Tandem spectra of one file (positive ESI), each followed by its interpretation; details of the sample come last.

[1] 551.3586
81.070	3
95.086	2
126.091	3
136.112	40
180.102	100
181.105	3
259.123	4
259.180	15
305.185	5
Not annotated. Retention 4.9 min.

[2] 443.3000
81.070	38 = C6H9+
93.070	27 = C7H9+
95.086	41 = C7H11+
107.086	34 = C8H11+
109.101	30 = C8H13+
119.086	21 = C9H11+
121.101	25
133.101	27
149.096	22 = C10H13O+
159.117	21 = C12H15+
165.091	21 = C10H13O2+
180.102	35
219.138	22 = C14H19O2+
343.264	21 = C23H35O2+
353.248	57 = C24H33O2+ (H10O5 lost)
371.258	84 = C24H35O3+ (H8O4 lost)
389.269	100 = C24H37O4+ (3 H2O lost)
407.280	47 = C24H39O5+ (2 H2O lost)
Best ion formula, uncertain: C24H43O7+. This ion alone may not settle the call. Retention 4.8 min.

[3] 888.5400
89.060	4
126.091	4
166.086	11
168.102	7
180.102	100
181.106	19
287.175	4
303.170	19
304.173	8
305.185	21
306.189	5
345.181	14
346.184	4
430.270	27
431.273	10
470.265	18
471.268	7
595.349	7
Unassigned. Retention 4.8 min.

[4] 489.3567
67.055	44 = C5H7+
69.070	54 = C5H9+
81.070	100 = C6H9+
93.070	58 = C7H9+
95.086	98 = C7H11+
99.081	43 = C6H11O+
105.070	33 = C8H9+
107.086	52 = C8H11+
109.101	53 = C8H13+
119.086	51 = C9H11+
121.101	50
125.096	31 = C8H13O+
131.086	31 = C10H11+
133.101	47
135.117	36
145.101	39 = C11H13+
147.117	38
471.349	37 = C30H47O4+ (H2O lost)
Composition C30H49O5+; not identified further. Retention 4.9 min.

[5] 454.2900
57.034	5 = C3H5O+
57.070	14 = C4H9+
62.061	7 = C2H8NO+
67.055	4
69.070	5 = C5H9+
71.086	13 = C5H11+
81.070	8 = C6H9+
83.086	7 = C6H11+
85.101	9 = C6H13+
95.086	11 = C7H11+
97.101	5 = C7H13+
98.984	6 = H4O4P+
109.101	7 = C8H13+
123.117	3
155.010	16 = C3H8O5P+
282.279	5 = C18H36NO+
313.273	100 = C19H37O3+
314.277	4
Lipid: LPE 16:0 (C21H44NO7P, [M+H]+). Retention 5.1 min.

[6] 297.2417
67.055	58 = C5H7+
69.070	28 = C5H9+
71.086	50 = C5H11+
81.070	92 = C6H9+
83.086	25 = C6H11+
93.070	27 = C7H9+
95.086	93 = C7H11+
97.101	29 = C7H13+
99.081	49 = C6H11O+
107.086	28 = C8H11+
109.101	56 = C8H13+
121.101	26
123.117	24 = C9H15+
135.117	35
147.117	39
243.211	23 = C18H27+ (3 H2O lost)
261.221	40 = C18H29O+ (2 H2O lost)
279.232	100 = C18H31O2+ (H2O lost)
Composition C18H33O3+; not identified further. Retention 4.8 min.

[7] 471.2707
57.070	13 = C4H9+
67.055	5 = C5H7+
69.070	10 = C5H9+
71.086	13 = C5H11+
79.054	5 = C6H7+
81.070	10 = C6H9+
83.086	5 = C6H11+
85.101	8 = C6H13+
93.070	7 = C7H9+
95.086	15 = C7H11+
98.984	6 = H4O4P+
107.086	5 = C8H11+
109.101	8 = C8H13+
135.117	9
155.010	14 = C3H8O5P+
299.258	100 = C18H35O3+
300.261	7
435.251	4 = C21H40O7P+ (2 H2O lost)
[M+H]+ of LPG 15:0, C21H43O9P. Retention 5.0 min.

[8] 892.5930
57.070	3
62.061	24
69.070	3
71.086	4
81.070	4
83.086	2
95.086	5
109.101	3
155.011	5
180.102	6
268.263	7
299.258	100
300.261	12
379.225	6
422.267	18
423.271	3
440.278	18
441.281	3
No confident match or formula. Retention 5.0 min.

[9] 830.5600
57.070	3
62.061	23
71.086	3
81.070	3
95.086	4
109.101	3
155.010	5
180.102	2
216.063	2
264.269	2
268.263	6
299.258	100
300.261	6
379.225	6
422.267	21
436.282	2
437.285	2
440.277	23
Unassigned. Retention 5.0 min.

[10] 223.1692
67.055	51 = C5H7+
79.054	33 = C6H7+
81.070	69 = C6H9+
93.070	100 = C7H9+
95.086	82 = C7H11+
107.086	78 = C8H11+
109.101	49 = C8H13+
121.101	62
131.086	25
135.080	39 = C9H11O+ (C5H12O lost)
145.101	24 = C11H13+ (C3H10O2 lost)
147.117	18
149.096	40 = C10H13O+ (C4H10O lost)
162.055	19
163.148	85 = C12H19+ (C2H4O2 lost)
187.148	39 = C14H19+ (2 H2O lost)
205.159	47 = C14H21O+ (H2O lost)
223.170	46 = precursor
Composition C14H23O2+; not identified further. Retention 5.0 min.

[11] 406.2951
133.101	3
145.101	10 = C11H13+
147.117	29
159.117	3
161.133	5 = C12H17+
165.128	5 = C11H17O+
199.148	4
211.148	3
213.164	4 = C16H21+
229.159	3
307.241	8 = C23H31+ (CH9NO4 lost)
325.252	72 = C23H33O+ (CH7NO3 lost)
326.256	5
335.237	9 = C24H31O+ (H9NO3 lost)
353.248	21 = C24H33O2+ (2 H2O + NH3 lost)
371.258	100 = C24H35O3+ (H2O + NH3 lost)
372.262	8
389.269	17 = C24H37O4+ (NH3 lost)
Composition C24H40NO4+; not identified further. Likely class: Steroids and steroid derivatives. Retention 4.8 min.

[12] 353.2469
81.070	8 = C6H9+
93.070	8 = C7H9+
95.086	9 = C7H11+
107.086	8 = C8H11+
109.101	8 = C8H13+
119.086	12 = C9H11+
133.101	8
145.101	11 = C11H13+
147.117	10
157.101	8 = C12H13+
169.101	8 = C13H13+
197.132	8 = C15H17+
199.148	12 = C15H19+
211.148	15 = C16H19+
243.138	9 = C16H19O2+
307.241	13 = C23H31+ (CH2O2 lost)
335.237	31 = C24H31O+ (H2O lost)
353.248	100 = precursor
Composition C24H33O2+; not identified further. Likely class: Steroids and steroid derivatives. Possibly an in-source product of scan 11. Retention 4.8 min.

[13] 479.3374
67.055	42 = C5H7+
69.070	39 = C5H9+
79.054	30 = C6H7+
81.070	100 = C6H9+
93.070	53 = C7H9+
95.086	88 = C7H11+
99.080	50 = C6H11O+
101.060	39 = C5H9O2+
105.070	31 = C8H9+
107.086	44 = C8H11+
109.101	41 = C8H13+
111.044	36 = C6H7O2+
119.086	44 = C9H11+
121.101	38
133.101	36
145.101	34 = C11H13+
161.133	38 = C12H17+
443.317	30 = C28H43O4+ (2 H2O lost)
Ion C28H47O6+, likely [M+H]+ of C28H46O6; structure open. Retention 5.0 min.

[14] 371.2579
105.070	9 = C8H9+
107.086	9 = C8H11+
119.086	9 = C9H11+
133.101	8
145.101	38 = C11H13+
147.117	100
159.117	10 = C12H15+
161.133	12 = C12H17+
165.128	11 = C11H17O+
197.133	9 = C15H17+
199.148	16 = C15H19+
211.148	12 = C16H19+
213.164	12 = C16H21+
307.241	18 = C23H31+ (CH2O2 + H2O lost)
325.253	90 = C23H33O+ (CH2O2 lost)
335.237	12 = C24H31O+ (2 H2O lost)
353.248	18 = C24H33O2+ (H2O lost)
371.258	28 = precursor
Composition C24H35O3+; not identified further. Retention 4.8 min.

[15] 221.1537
79.054	21 = C6H7+
81.070	25 = C6H9+
91.054	25 = C7H7+
93.070	30 = C7H9+
95.086	19 = C7H11+
105.070	44 = C8H9+
107.086	23 = C8H11+
119.086	54 = C9H11+
121.101	15
133.101	24
143.086	13 = C11H11+ (C3H10O2 lost)
147.081	14 = C10H11O+ (C4H10O lost)
159.117	17 = C12H15+ (C2H6O2 lost)
161.133	100 = C12H17+ (C2H4O2 lost)
175.148	20 = C13H19+ (CH2O2 lost)
185.133	36 = C14H17+ (2 H2O lost)
203.143	44 = C14H19O+ (H2O lost)
221.154	67 = precursor
Composition C14H21O2+; not identified further. Retention 4.8 min.

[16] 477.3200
67.055	35 = C5H7+
69.070	34 = C5H9+
79.054	29 = C6H7+
81.070	100 = C6H9+
85.065	30 = C5H9O+
93.070	51 = C7H9+
95.086	59 = C7H11+
99.081	45 = C6H11O+
107.086	38 = C8H11+
109.101	34 = C8H13+
119.086	39 = C9H11+
121.101	41
131.086	30 = C10H11+
133.101	36
145.101	31 = C11H13+
149.096	31 = C10H13O+
159.117	33 = C12H15+
477.321	41 = precursor
Composition C28H45O6+; not identified further. Retention 5.0 min.

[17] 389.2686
105.070	5 = C8H9+
119.086	6 = C9H11+
133.101	6
145.101	24 = C11H13+
147.117	66
159.117	7 = C12H15+
161.133	10 = C12H17+
165.128	10 = C11H17O+
197.132	6 = C15H17+
199.148	10 = C15H19+
211.148	8 = C16H19+
213.164	10 = C16H21+
307.241	15 = C23H31+ (CH6O4 lost)
325.253	100 = C23H33O+ (CH2O2 + H2O lost)
326.256	7
335.237	14 = C24H31O+ (3 H2O lost)
353.248	28 = C24H33O2+ (2 H2O lost)
371.258	55 = C24H35O3+ (H2O lost)
Composition C24H37O4+; not identified further. Likely class: Steroids and steroid derivatives. May be an in-source fragment of scan 11. Retention 4.8 min.

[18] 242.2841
55.055	2 = C4H7+
57.070	38 = C4H9+
67.055	3
69.070	3 = C5H9+
71.086	33 = C5H11+
81.070	5
83.086	2 = C6H11+
85.101	19 = C6H13+
93.070	4
95.086	6
99.080	2
107.086	3
109.101	4
121.101	4
135.117	2
187.148	2
205.159	2
242.284	100 = precursor
Composition C16H36N+; not identified further. Retention 5.0 min.

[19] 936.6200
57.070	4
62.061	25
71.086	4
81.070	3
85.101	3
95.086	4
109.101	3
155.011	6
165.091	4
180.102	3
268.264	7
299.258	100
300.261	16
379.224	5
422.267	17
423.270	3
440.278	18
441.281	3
No confident match or formula. Retention 5.0 min.

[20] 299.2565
55.055	8 = C4H7+
57.070	38 = C4H9+
60.045	11
67.055	14 = C5H7+
69.070	27 = C5H9+
71.086	37 = C5H11+
81.070	27 = C6H9+
83.086	27 = C6H11+
85.101	24 = C6H13+
95.086	37 = C7H11+
97.101	24 = C7H13+
99.081	8 = C6H11O+
109.101	21 = C8H13+
111.117	10 = C8H15+
119.086	9 = C9H11+
123.117	10 = C9H15+
282.279	9
299.258	100 = precursor
Composition C18H35O3+; not identified further. Likely class: Fatty Acyls. Retention 5.0 min.

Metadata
Acquired on: Q Exactive
Method: C18 positive ESI, Q Exactive
Run type: blank
Project: Amerindians UrbanizationGradient
